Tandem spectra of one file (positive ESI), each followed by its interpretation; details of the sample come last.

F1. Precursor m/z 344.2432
strong (>30%): 76.0399 [C2H6NO2+] 81.0704 [C6H9+] 93.0704 [C7H9+] 95.0860 [C7H11+] 107.0858 [C8H11+] 109.1014 [C8H13+] 121.1013 [C9H13+] 125.0962 [C8H13O+] 137.0597 [C8H9O2+] 147.1167 [C11H15+] 155.0702 [C8H11O3+] 173.0811 [C8H13O4+] 191.0700 251.2004 [C16H27O2+ (loss of C2H7NO3)] 291.1952 [C18H27O3+ (loss of 2 H2O + NH3)] 309.2109 313.1066 326.2324 [C18H32NO4+ (loss of H2O)]
Interpretation: Likely formula C18H33NO5 ([M+H]+, ion C18H34NO5+). Likely class: Carboxylic acids and derivatives. (p = 0.94). Retention 3.8 min.
Chance of each structure for C18H33NO5 [M+H]+: O=C(O)CNC(=O)CCCCCCCCC(=O)CCCCCCO (in silico): 9% | 16-(carboxymethylamino)-16-oxohexadecanoic acid, O=C(O)CCCCCCCCCCCCCCC(=O)NCC(=O)O (in silico): 3% | other: 88%

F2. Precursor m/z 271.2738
strong (>30%): 240.2320 [C15H30NO+ (loss of CH5N)] 271.2740 [precursor]
medium (5-30%): 81.0704 [C6H9+] 83.0860 [C6H11+] 95.0859 [C7H11+] 97.1016 [C7H13+] 104.0710 109.1013 [C8H13+] 217.1951 241.2353 254.2476 [C16H32NO+ (loss of NH3)]
weak (<5%): 85.0654 [C5H9O+] 90.0554 99.0808 119.0856 133.1011 235.2051 255.2517
Interpretation: Likely formula C16H34N2O ([M+H]+, ion C16H35N2O+). (p = 0.96). Retention 4.5 min.
Chance of each structure for C16H34N2O [M+H]+: N-[3-(methylamino)propyl]dodecanamide, CCCCCCCCCCCC(=O)NCCCNC: 25% | other: 75%

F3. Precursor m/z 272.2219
strong (>30%): 81.0704 [C6H9+] 93.0704 [C7H9+] 95.0870 99.0444 [C5H7O2+] 107.0858 [C8H11+] 109.1016 [C8H13+] 255.1262
medium (5-30%): 90.0555 95.0497 [C6H7O+] 109.0650 [C7H9O+] 121.1012 [C9H13+] 123.0819 127.0770 135.0804 [C9H11O+] 140.1069 155.1065 [C9H15O2+] 169.0882 231.0995
Interpretation: Composition C15H30NO3+; not identified further. (p = 0.99). Retention 3.1 min.

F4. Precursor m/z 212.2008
strong (>30%): 212.2008 [precursor]
medium (5-30%): 81.0705 [C6H9+] 83.0861 [C6H11+] 93.0703 [C7H9+] 95.0859 [C7H11+] 99.0446 107.0858 [C8H11+] 111.0808 [C7H11O+] 121.1013 133.1011 135.1168 [C10H15+ (loss of C3H11NO)] 149.1325 [C11H17+ (loss of C2H9NO)] 153.0910 155.1451 167.1067 175.0988 177.1274 195.1379
Interpretation: Composition C13H26NO+; not identified further. (p = 0.97). Retention 3.8 min.

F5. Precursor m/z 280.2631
strong (>30%): 280.2632 [precursor]
medium (5-30%): 81.0704 [C6H9+] 83.0862 [C6H11+] 93.0704 [C7H9+] 95.0860 [C7H11+] 97.1016 [C7H13+] 107.0859 [C8H11+] 109.1015 [C8H13+] 121.1013 [C9H13+] 133.1029 250.2530 [C17H32N+ (loss of CH2O)] 278.2475
weak (<5%): 99.0809 [C6H11O+] 109.0654 [C7H9O+] 111.1170 [C8H15+] 133.0666 135.1171 [C10H15+] 262.2530 [C18H32N+ (loss of H2O)]
Interpretation: Composition C18H34NO+; not identified further. (p = 0.92). Retention 4.7 min.

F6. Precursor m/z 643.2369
strong (>30%): 167.0703 [C9H11O3+] 181.0495 [C9H9O4+] 191.0702 [C11H11O3+] 417.1540 [C22H25O8+]
medium (5-30%): 89.0603 [C4H9O2+] 131.0493 [C9H7O+] 133.0859 [C6H13O3+] 137.0596 [C8H9O2+] 168.0737 173.0598 [C11H9O2+] 182.0528 205.0891 225.0792 233.0810 [C13H13O4+] 235.0966 [C13H15O4+] 385.1275 [C21H21O7+] 387.1436 [C21H23O7+] 418.1577
Interpretation: Likely formula C33H38O13 ([M+H]+, ion C33H39O13+). Likely class: Furanoid lignans. (p = 0.89). Retention 3.7 min.

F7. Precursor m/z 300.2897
strong (>30%): 88.0762 [C4H10NO+] 106.0866 [C4H12NO2+] 282.2786 [C18H36NO+ (loss of H2O)] 300.2891 [precursor]
medium (5-30%): 81.0704 [C6H9+] 83.0861 [C6H11+] 95.0859 [C7H11+] 97.1016 [C7H13+] 100.0761 [C5H10NO+] 104.0709 [C4H10NO2+] 107.0859 [C8H11+] 109.1014 [C8H13+] 117.0549 226.2163 [C14H28NO+ (loss of C4H10O)] 240.2319 [C15H30NO+ (loss of C3H8O)] 241.2156 [C15H29O2+ (loss of C3H9N)] 268.2634 [C17H34NO+ (loss of CH4O)] 283.2821
Interpretation: Tentative composition C18H38NO2+. (p = 0.50). Retention 5.1 min.

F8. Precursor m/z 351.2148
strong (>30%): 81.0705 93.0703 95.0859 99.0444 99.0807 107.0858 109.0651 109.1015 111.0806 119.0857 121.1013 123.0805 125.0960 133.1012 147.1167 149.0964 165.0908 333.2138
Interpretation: No confident match or formula. Retention 4.5 min.

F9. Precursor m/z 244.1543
strong (>30%): 95.0859 [C7H11+] 155.1065 [C9H15O2+ (loss of C3H7NO2)]
medium (5-30%): 85.0289 [C4H5O2+] 90.0554 [C3H8NO2+] 93.0703 [C7H9+] 109.1014 [C8H13+] 119.0857 [C9H11+] 125.0961 [C8H13O+] 137.0960 [C9H13O+] 156.1099
weak (<5%): 91.0545 96.0892 97.1016 99.0444 99.0809 113.0598 189.1121 [C9H17O4+ (loss of C3H5N)] 198.1488
Interpretation: Composition C12H22NO4+; not identified further. (p = 1.00). Retention 3.2 min.

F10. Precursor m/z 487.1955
strong (>30%): 325.1432 [C20H21O4+]
medium (5-30%): 107.0495 [C7H7O+] 133.0648 [C9H9O+] 147.0803 [C10H11O+] 153.0546 [C8H9O3+] 177.0546 [C10H9O3+] 178.0622 [C10H10O3+•] 179.0701 [C10H11O3+] 185.0960 [C13H13O+] 191.0701 [C11H11O3+] 326.1465
weak (<5%): 125.0963 [C8H13O+] 147.0442 161.0960 193.0860 219.1013 245.0809 271.0961
Interpretation: Formula only (level 4): ion C26H31O9+; adduct uncertain. Retention 3.7 min.

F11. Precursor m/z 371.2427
strong (>30%): 97.1016 [C7H13+] 109.1015 [C8H13+] 125.0961 [C8H13O+] 371.2414 [precursor]
medium (5-30%): 79.0548 [C6H7+] 81.0705 [C6H9+] 83.0861 [C6H11+] 93.0704 [C7H9+] 95.0860 [C7H11+] 99.0445 [C5H7O2+] 107.0858 [C8H11+] 155.1066 [C9H15O2+] 167.0703 [C9H11O3+] 173.1174 [C9H17O3+] 199.1324 [C11H19O3+] 229.1433 [C12H21O4+] 240.2322 353.2322 [C20H33O5+ (loss of H2O)]
Interpretation: Tentative composition C20H35O6+. Another ion of the same compound would help confirm this. (p = 0.52). Retention 4.2 min.

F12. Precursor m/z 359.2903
strong (>30%): 226.2162 [C14H28NO+]
medium (5-30%): 227.2195 359.2898 [precursor]
weak (<5%): 134.0811
Interpretation: Composition C19H39N2O4+; not identified further. (p = 0.94). Retention 4.7 min.
Chance of each structure for C19H38N2O4 [M+H]+: CCCCCCCCCCCC(=O)NCCN(CCO)CCC(=O)O: 8% | CCCCCCCCCCCC(=O)NCCN(CCO)C(C)C(=O)O: 4% | other: 88%

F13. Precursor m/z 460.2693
strong (>30%): 119.0857 [C9H11+]
medium (5-30%): 81.0704 [C6H9+] 89.0602 93.0704 [C7H9+] 95.0860 [C7H11+] 107.0858 [C8H11+] 109.1013 [C8H13+] 120.0890 125.0977 135.0804 [C9H11O+] 415.2116 [C23H28N4NaO2+ (loss of C2H7N)]
weak (<5%): 99.0444 [C5H7O2+] 121.1028 133.1010 [C10H13+] 147.1168 [C11H15+] 230.2477 281.1381 [C14H18N4NaO+] 391.1459
Interpretation: Formula only (level 4): C25H35N5O2, [M+Na]+. Retention 4.9 min.

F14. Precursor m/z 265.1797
strong (>30%): 147.0803 [C10H11O+] 165.0909 [C10H13O2+] 265.1795 [precursor]
medium (5-30%): 81.0704 [C6H9+] 83.0497 [C5H7O+] 83.0861 [C6H11+] 95.0859 [C7H11+] 99.0808 [C6H11O+] 109.1015 [C8H13+] 119.0857 [C9H11+] 121.1013 [C9H13+] 123.0442 [C7H7O2+] 123.0805 [C8H11O+] 135.0804 [C9H11O+] 167.1067 [C10H15O2+ (loss of C6H10O)] 195.1014 [C11H15O3+ (loss of C5H10)] 209.1168 [C12H17O3+ (loss of C4H8)] 247.1689 [C16H23O2+ (loss of H2O)]
Interpretation: Composition C16H25O3+; not identified further. (p = 1.00). Retention 5.1 min.

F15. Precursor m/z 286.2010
strong (>30%): 86.0970 [C5H12N+] 95.0860 [C7H11+] 155.1066 [C9H15O2+]
medium (5-30%): 81.0705 [C6H9+] 85.0291 [C4H5O2+] 93.0704 [C7H9+] 101.0602 [C5H9O2+] 109.1015 [C8H13+] 111.0807 [C7H11O+] 119.0857 [C9H11+] 132.1020 [C6H14NO2+] 137.0961 [C9H13O+] 156.1101 184.1695 [C11H22NO+]
weak (<5%): 91.0548 [C7H7+] 99.0819 113.0600 [C6H9O2+] 240.2326
Interpretation: Composition C15H28NO4+; not identified further. Likely class: Carboxylic acids and derivatives. (p = 1.00). Retention 4.2 min.

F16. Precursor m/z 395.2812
strong (>30%): 85.0653 [C5H9O+] 93.0703 [C7H9+] 95.0859 [C7H11+] 107.0858 [C8H11+] 109.1015 [C8H13+] 123.0806 [C8H11O+] 125.0961 [C8H13O+] 127.1118 [C8H15O+] 155.1065 [C9H15O2+] 165.1272 [C11H17O+] 189.1300 209.1533 [C13H21O2+] 221.1532 [C14H21O2+] 295.2263 [C18H31O3+] 359.2583 [C23H35O3+ (loss of 2 H2O)] 377.2691 [C23H37O4+ (loss of H2O)]
medium (5-30%): 99.0809 [C6H11O+] 149.0959 [C10H13O+]
Interpretation: Composition C23H39O5+; not identified further. (p = 0.98). Retention 4.1 min.

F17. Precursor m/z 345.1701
strong (>30%): 163.0034
medium (5-30%): 144.9928 [C3H6NaO3S+] 226.2162 240.2317 241.2351
weak (<5%): 95.0859 164.0065 164.9985 227.2196 242.2383 345.1687 [precursor]
Interpretation: Likely formula C15H30O5S ([M+Na]+, ion C15H30NaO5S+). (p = 0.98). Retention 5.0 min.
Chance of each structure for C15H30O5S [M+Na]+: 1-dodecanoyloxypropane-1-sulfonic acid, CCCCCCCCCCCC(=O)OC(CC)S(=O)(=O)O: 6% | 2-hydroxypropylsulfonyl dodecanoate, CCCCCCCCCCCC(=O)OS(=O)(=O)CC(C)O: 4% | other: 90%

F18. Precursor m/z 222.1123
strong (>30%): 95.0495 [C6H7O+] 162.0911 [C10H12NO+ (loss of C2H4O2)] 205.1220 222.1121 [precursor]
medium (5-30%): 95.0859 [C7H11+] 99.0444 [C5H7O2+] 107.0858 [C8H11+] 109.0650 [C7H9O+] 123.0806 [C8H11O+ (loss of C4H5NO2)] 135.0804 [C9H11O+ (loss of C3H5NO2)] 137.0596 [C8H9O2+ (loss of C4H7NO)] 137.0959 [C9H13O+ (loss of C3H3NO2)] 163.0946 163.1115 [C11H15O+ (loss of CHNO2)] 164.1065 [C10H14NO+ (loss of C2H2O2)] 165.0909 [C10H13O2+ (loss of C2H3NO)] 187.1116 204.1013 [C12H14NO2+ (loss of H2O)]
Interpretation: Likely formula C12H15NO3 ([M+H]+, ion C12H16NO3+). (p = 0.95). Retention 3.1 min.

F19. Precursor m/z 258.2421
strong (>30%): 76.0763 [C3H10NO+]
medium (5-30%): 76.0399 85.1017 [C6H13+] 95.0860 [C7H11+] 99.0809 109.1015 [C8H13+] 240.2320 [C15H30NO+ (loss of H2O)] 241.2191
weak (<5%): 77.0804 81.0705 [C6H9+] 83.0861 [C6H11+] 90.0555 97.1016 [C7H13+] 106.0866 125.0962 183.1742 [C12H23O+ (loss of C3H9NO)] 189.1149 241.2393
Interpretation: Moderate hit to Lauric isopropanolamide, CCCCCCCCCCCC(=O)NCC(C)O; C15H31NO2 as [M+H]+. The formula is firmer than the structure. Chain isomers are possible. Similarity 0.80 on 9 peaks. Retention 5.1 min.

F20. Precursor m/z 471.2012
strong (>30%): 309.1481 [C20H21O3+]
medium (5-30%): 107.0494 [C7H7O+] 133.0648 [C9H9O+] 137.0597 [C8H9O2+] 147.0803 [C10H11O+] 161.0596 [C10H9O2+] 162.0674 [C10H10O2+•] 163.0752 [C10H11O2+] 185.0959 [C13H13O+] 229.0860 [C14H13O3+] 235.0750 [C16H11O2+] 255.1012 [C16H15O3+] 267.1012 [C17H15O3+] 277.1218 [C19H17O2+] 310.1514
weak (<5%): 147.0439 [C9H7O2+] 157.0647 [C11H9O+] 249.1269 [C18H17O+]
Interpretation: Tentative composition C26H31O8+. (p = 0.75). Retention 3.6 min.

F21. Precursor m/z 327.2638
strong (>30%): 226.2162 [C14H28NO+] 268.2630 [C17H34NO+ (loss of CHNO2)]
medium (5-30%): 127.0866 [C6H11N2O+] 128.0706 [C6H10NO2+] 145.0970 [C6H13N2O2+] 227.2195 327.2636 [precursor]
weak (<5%): 95.0859
Interpretation: Likely formula C18H34N2O3 ([M+H]+, ion C18H35N2O3+). (p = 0.81). Retention 5.0 min.

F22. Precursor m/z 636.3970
strong (>30%): 97.1016 [C7H13+] 107.0858 [C8H11+] 125.0962 [C8H13O+] 133.1014 [C10H13+] 189.1121 [C9H17O4+] 227.1274 [C12H19O4+] 245.1423 415.2323 [C21H35O8+]
medium (5-30%): 81.0705 [C6H9+] 95.0859 [C7H11+] 109.1027 151.1118 [C10H15O+] 153.0930 201.1148 [C13H15NO+•] 228.1345 413.2542 [C22H37O7+] 431.2631 [C22H39O8+] 583.3485 [C31H51O10+ (loss of 2 H2O + NH3)]
Interpretation: Composition C31H58NO12+; not identified further. (p = 0.90). Retention 4.7 min.

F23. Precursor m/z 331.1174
strong (>30%): 137.0597 [C8H9O2+] 167.0703 [C9H11O3+] 331.1174 [precursor]
medium (5-30%): 93.0703 [C7H9+] 95.0859 [C7H11+] 97.0652 [C6H9O+] 109.0651 [C7H9O+] 109.1015 [C8H13+] 125.0599 [C7H9O2+] 127.0755 [C7H11O2+] 143.0721 149.0597 [C9H9O2+] 155.1087 183.0830 211.0752 [C14H11O2+] 251.1641 271.0964 [C16H15O4+ (loss of C2H4O2)] 288.0989 [C16H16O5+•]
Interpretation: Composition C18H19O6+; not identified further. (p = 0.97). Retention 3.7 min.

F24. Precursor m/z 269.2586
strong (>30%): 240.2319 [C15H30NO+ (loss of CH3N)] 269.2584 [precursor]
medium (5-30%): 254.2474
weak (<5%): 95.0859 109.1014 183.1742 223.1303
Interpretation: Tentative composition C16H33N2O+. (p = 0.87). Retention 4.5 min.

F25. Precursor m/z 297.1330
strong (>30%): 133.0648 [C9H9O+]
medium (5-30%): 134.0681
weak (<5%): 81.0340 83.0497 105.0703 107.0858 111.0443 129.0547 240.2319 280.2632 297.1324 [precursor]
Interpretation: Likely formula C15H20O6 ([M+H]+, ion C15H21O6+). (p = 0.92). Retention 4.6 min.

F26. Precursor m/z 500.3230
strong (>30%): 81.0705 [C6H9+] 89.0611 93.0703 [C7H9+] 95.0860 [C7H11+] 107.0859 [C8H11+] 109.1027 119.0858 [C9H11+] 125.0963 [C8H13O+] 133.0862 [C6H13O3+] 133.1030 149.0962 [C10H13O+] 151.1117 [C10H15O+] 153.0931 167.1068 [C10H15O2+] 183.1016 [C10H15O3+] 195.1015 [C11H15O3+] 277.1846 295.1901 [C17H27O4+]
Interpretation: Likely formula C26H42O8 ([M+NH4]+, ion C26H46NO8+). (p = 0.93). Retention 4.8 min.

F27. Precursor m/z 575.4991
strong (>30%): 88.0762 [C4H10NO+] 106.0866 [C4H12NO2+] 288.2529 [C16H34NO3+]
medium (5-30%): 95.0859 [C7H11+] 97.1015 [C7H13+] 125.0962 [C8H13O+] 189.1120 [C9H17O4+] 227.1274 [C12H19O4+] 227.2002 [C14H27O2+] 289.2563 311.1258
weak (<5%): 83.0861 93.0704 107.0903 109.1014 [C8H13+] 142.9385 213.1113 228.2037
Interpretation: Composition C32H67N2O6+; not identified further. Likely class: Fatty Acyls. (p = 0.99). Retention 4.9 min.

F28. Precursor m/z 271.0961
strong (>30%): 165.0699 [C13H9+] 183.0804 [C13H11O+ (loss of C3H4O3)] 211.0752 [C14H11O2+ (loss of C2H4O2)] 271.0962 [precursor]
medium (5-30%): 81.0704 [C6H9+] 90.0555 91.0546 [C7H7+] 95.0859 97.1016 107.0859 [C8H11+] 119.0495 [C8H7O+] 125.0962 153.0702 [C12H9+] 181.0673 193.0674 212.0833 [C14H12O2+•] 221.0595 [C15H9O2+ (loss of CH6O2)] 239.0699 [C15H11O3+ (loss of CH4O)]
Interpretation: Composition C16H15O4+; not identified further. (p = 1.00). Retention 3.7 min.

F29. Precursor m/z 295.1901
strong (>30%): 85.0289 [C4H5O2+] 97.0288 [C5H5O2+] 99.0445 [C5H7O2+] 99.0808 [C6H11O+] 107.0858 [C8H11+] 109.0650 [C7H9O+] 111.0807 [C7H11O+] 115.0392 [C5H7O3+] 125.0599 [C7H9O2+] 125.0961 [C8H13O+] 127.1118 [C8H15O+] 133.0511 133.0665 153.0909 [C9H13O2+] 209.1169 [C12H17O3+ (loss of C5H10O)] 237.0906 249.1094 295.1934 [precursor]
Interpretation: Likely formula C17H26O4 ([M+H]+, ion C17H27O4+). (p = 0.91). Retention 3.3 min.

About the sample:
Organism or sample type: Homo sapiens
Acquired on: Q Exactive
Preparation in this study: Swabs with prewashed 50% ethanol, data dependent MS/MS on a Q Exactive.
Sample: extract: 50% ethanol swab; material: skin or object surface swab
Project: MS Group 4 Person 4.1 through 4.4
Accession: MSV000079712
